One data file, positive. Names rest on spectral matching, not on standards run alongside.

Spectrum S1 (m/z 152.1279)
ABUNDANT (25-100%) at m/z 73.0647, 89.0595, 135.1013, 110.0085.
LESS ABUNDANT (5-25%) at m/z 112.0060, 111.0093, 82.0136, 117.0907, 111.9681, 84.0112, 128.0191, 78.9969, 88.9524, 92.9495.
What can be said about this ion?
C6H18NO3+; most likely C6H14O3 as [M+NH4]+. No structure assigned. tR 58 s.
Possible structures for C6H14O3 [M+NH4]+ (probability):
  0.30 2-(2-Ethoxyethoxy)ethanol, CCOCCOCCO
  0.70 not listed
Fragment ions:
  135.1013 C6H15O3+ (loss of NH3)
  117.0907 C6H13O2+ (loss of H2O + NH3)
  89.0595 C4H9O2+ (loss of C2H9NO)
  73.0647 C4H9O+ (loss of C2H9NO2)

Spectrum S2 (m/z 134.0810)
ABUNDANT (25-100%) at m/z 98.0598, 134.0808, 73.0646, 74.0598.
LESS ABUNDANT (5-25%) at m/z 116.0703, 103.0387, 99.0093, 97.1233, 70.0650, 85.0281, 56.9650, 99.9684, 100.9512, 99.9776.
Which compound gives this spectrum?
C5H12NO3+; most likely C5H11NO3 as [M+H]+. No structure assigned. tR 62 s.
Fragment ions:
  134.0808 C5H12NO3+ (precursor)
  116.0703 C5H10NO2+ (loss of H2O)
  103.0387 C4H7O3+ (loss of CH5N)
  98.0598 C5H8NO+ (loss of 2 H2O)
  85.0281 C4H5O2+ (loss of CH7NO)
  74.0598 C3H8NO+ (loss of C2H4O2)
  73.0646 C4H9O+ (loss of CH3NO2)
  70.0650 C4H8N+ (loss of CH2O2 + H2O)

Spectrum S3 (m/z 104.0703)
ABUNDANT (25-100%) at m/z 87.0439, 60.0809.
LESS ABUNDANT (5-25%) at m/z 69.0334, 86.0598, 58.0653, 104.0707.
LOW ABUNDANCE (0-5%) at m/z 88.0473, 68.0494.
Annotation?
Putatively gamma-Aminobutyric acid (C4H9NO2, [M+H]+): NCCCC(=O)O. (Organic acids and derivatives > Carboxylic acids and derivatives). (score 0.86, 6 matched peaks). tR 64 s.
Fragment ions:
  104.0707 C4H10NO2+ (precursor)
  87.0439 C4H7O2+ (loss of NH3)
  86.0598 C4H8NO+ (loss of H2O)
  69.0334 C4H5O+ (loss of H2O + NH3)
  68.0494 C4H6N+ (loss of 2 H2O)
  60.0809 C3H10N+ (loss of CO2)

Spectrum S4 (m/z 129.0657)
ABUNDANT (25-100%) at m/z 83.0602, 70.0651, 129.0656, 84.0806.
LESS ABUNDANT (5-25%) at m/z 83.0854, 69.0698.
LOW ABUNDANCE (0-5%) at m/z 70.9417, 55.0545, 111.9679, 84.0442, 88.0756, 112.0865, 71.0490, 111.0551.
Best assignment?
Ion formula C5H9N2O2+; adduct and structure open. Class: Carboxylic acids and derivatives. tR 68 s.
Possible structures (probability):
  0.30 Glutamine, NC(=O)CCC(N)C(=O)O as [M+H-H2O]+
  0.17 2-Amino-4-cyanobutanoic acid, N#CCCC(N)C(=O)O as [M+H]+
  0.06 5-amino-3,4-dihydro-2H-pyrrole-2-carboxylic acid, NC1=NC(C(=O)O)CC1 as [M+H]+
  0.47 not listed
Fragment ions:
  129.0656 C5H9N2O2+ (precursor)
  83.0602 C4H7N2+ (loss of CH2O2)
  70.0651 C4H8N+ (loss of CHNO2)

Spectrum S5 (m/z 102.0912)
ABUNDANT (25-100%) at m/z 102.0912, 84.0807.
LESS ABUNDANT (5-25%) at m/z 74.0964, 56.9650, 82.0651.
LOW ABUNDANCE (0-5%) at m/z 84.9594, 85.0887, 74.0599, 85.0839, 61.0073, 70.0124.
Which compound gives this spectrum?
Ion formula C5H12NO+; adduct and structure open. tR 68 s.
Fragment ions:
  102.0912 C5H12NO+ (precursor)
  84.0807 C5H10N+ (loss of H2O)
  74.0964 C4H12N+ (loss of CO)
  74.0599 C3H8NO+ (loss of C2H4)

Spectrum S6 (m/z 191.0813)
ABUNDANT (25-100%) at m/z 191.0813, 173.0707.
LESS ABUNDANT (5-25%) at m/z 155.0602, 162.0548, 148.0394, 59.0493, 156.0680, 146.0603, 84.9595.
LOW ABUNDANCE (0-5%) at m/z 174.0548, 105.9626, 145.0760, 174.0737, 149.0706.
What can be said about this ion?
Ion formula C10H11N2O2+; adduct and structure open. tR 70 s.
Fragment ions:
  191.0813 C10H11N2O2+ (precursor)
  174.0548 C10H8NO2+ (loss of NH3)
  173.0707 C10H9N2O+ (loss of H2O)
  162.0548 C9H8NO2+ (loss of CH3N)
  156.0680 C10H8N2+•
  155.0602 C10H7N2+ (loss of 2 H2O)
  149.0706 C8H9N2O+ (loss of C2H2O)
  148.0394 C8H6NO2+ (loss of C2H5N)
  146.0603 C9H8NO+ (loss of CH3NO)
  145.0760 C9H9N2+ (loss of CH2O2)
  59.0493 C3H7O+

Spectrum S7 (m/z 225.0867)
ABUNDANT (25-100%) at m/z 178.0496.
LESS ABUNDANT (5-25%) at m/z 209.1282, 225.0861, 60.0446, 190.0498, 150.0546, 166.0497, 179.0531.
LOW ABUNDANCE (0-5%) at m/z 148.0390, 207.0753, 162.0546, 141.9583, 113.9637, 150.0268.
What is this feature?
C10H13N2O4+; most likely C10H12N2O4 as [M+H]+. No structure assigned. tR 71 s.
Fragment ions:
  225.0861 C10H13N2O4+ (precursor)
  190.0498 C10H8NO3+ (loss of H2O + NH3)
  178.0496 C9H8NO3+ (loss of CH5NO)
  166.0497 C8H8NO3+ (loss of C2H5NO)
  150.0546 C8H8NO2+ (loss of C2H5NO2)
  148.0390 C8H6NO2+ (loss of C2H7NO2)
  60.0446 C2H6NO+

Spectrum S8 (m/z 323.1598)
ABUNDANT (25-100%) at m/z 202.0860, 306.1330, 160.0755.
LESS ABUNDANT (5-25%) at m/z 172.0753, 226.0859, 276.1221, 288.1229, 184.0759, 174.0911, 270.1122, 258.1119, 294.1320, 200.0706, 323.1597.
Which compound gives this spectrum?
C16H23N2O5+; most likely C16H22N2O5 as [M+H]+. No structure assigned. tR 71 s.
Fragment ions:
  323.1597 C16H23N2O5+ (precursor)
  306.1330 C16H20NO5+ (loss of NH3)
  294.1320 C15H20NO5+ (loss of CH3N)
  288.1229 C16H18NO4+ (loss of H2O + NH3)
  276.1221 C15H18NO4+ (loss of CH5NO)
  270.1122 C16H16NO3+ (loss of 2 H2O + NH3)
  258.1119 C15H16NO3+ (loss of CH7NO2)
  226.0859 C14H12NO2+ (loss of C2H11NO3)
  202.0860 C12H12NO2+
  174.0911 C11H12NO+
  172.0753 C11H10NO+
  160.0755 C10H10NO+

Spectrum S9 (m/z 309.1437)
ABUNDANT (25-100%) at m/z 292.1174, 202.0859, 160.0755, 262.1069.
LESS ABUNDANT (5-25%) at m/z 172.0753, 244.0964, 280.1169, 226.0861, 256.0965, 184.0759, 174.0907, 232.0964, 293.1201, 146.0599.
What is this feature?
C15H21N2O5+; most likely C15H20N2O5 as [M+H]+. No structure assigned. tR 72 s.
Fragment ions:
  292.1174 C15H18NO5+ (loss of NH3)
  280.1169 C14H18NO5+ (loss of CH3N)
  262.1069 C14H16NO4+ (loss of CH5NO)
  256.0965 C15H14NO3+ (loss of 2 H2O + NH3)
  244.0964 C14H14NO3+ (loss of CH7NO2)
  232.0964 C13H14NO3+ (loss of C2H7NO2)
  226.0861 C14H12NO2+ (loss of CH9NO3)
  202.0859 C12H12NO2+
  184.0759 C12H10NO+
  174.0907 C11H12NO+
  172.0753 C11H10NO+
  160.0755 C10H10NO+
  146.0599 C9H8NO+

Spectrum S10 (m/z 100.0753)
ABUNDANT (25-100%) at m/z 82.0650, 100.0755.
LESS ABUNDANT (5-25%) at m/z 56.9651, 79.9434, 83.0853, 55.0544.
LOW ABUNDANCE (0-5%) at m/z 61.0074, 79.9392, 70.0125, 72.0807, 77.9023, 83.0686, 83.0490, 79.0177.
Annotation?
Ion formula C5H10NO+; adduct and structure open. May be an in-source fragment. tR 73 s.
Fragment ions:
  100.0755 C5H10NO+ (precursor)
  82.0650 C5H8N+ (loss of H2O)
  55.0544 C4H7+ (loss of CH3NO)

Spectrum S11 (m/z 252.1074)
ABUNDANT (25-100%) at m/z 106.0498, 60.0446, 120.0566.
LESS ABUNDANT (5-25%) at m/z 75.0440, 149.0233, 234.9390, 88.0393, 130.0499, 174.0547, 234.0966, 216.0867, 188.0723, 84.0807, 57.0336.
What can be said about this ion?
C9H18NO7+; most likely C9H17NO7 as [M+H]+. No structure assigned. Class: Carboxylic acids and derivatives. tR 75 s.
Possible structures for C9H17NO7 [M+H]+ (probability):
  0.15 CC1OC(OCC(N)C(=O)O)C(O)C(O)C1O
  0.09 CC1OC(NC(CO)C(=O)O)C(O)C(O)C1O
  0.76 not listed
Fragment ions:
  234.0966 C9H16NO6+ (loss of H2O)
  216.0867 C9H14NO5+ (loss of 2 H2O)
  149.0233 C8H5O3+
  130.0499 C5H8NO3+
  120.0566 C8H8O+•
  106.0498 C3H8NO3+
  88.0393 C3H6NO2+
  84.0807 C5H10N+
  75.0440 C3H7O2+
  60.0446 C2H6NO+
  57.0336 C3H5O+

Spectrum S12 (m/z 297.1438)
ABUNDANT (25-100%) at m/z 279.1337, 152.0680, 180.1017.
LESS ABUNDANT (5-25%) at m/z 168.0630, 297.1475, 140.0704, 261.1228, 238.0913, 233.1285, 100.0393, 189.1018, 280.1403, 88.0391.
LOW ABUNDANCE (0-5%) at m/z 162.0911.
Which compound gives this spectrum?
C14H21N2O5+; most likely C14H20N2O5 as [M+H]+. No structure assigned. tR 75 s.
Fragment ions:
  297.1475 C14H21N2O5+ (precursor)
  279.1337 C14H19N2O4+ (loss of H2O)
  261.1228 C14H17N2O3+ (loss of 2 H2O)
  233.1285 C13H17N2O2+ (loss of CH2O2 + H2O)
  189.1018 C11H13N2O+
  180.1017 C10H14NO2+
  140.0704 C7H10NO2+
  100.0393 C4H6NO2+
  88.0391 C3H6NO2+

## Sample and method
Organisms in the study include: Aspergillaceae sp., Meruliaceae sp.
MS platform: Q Exactive Plus
Sample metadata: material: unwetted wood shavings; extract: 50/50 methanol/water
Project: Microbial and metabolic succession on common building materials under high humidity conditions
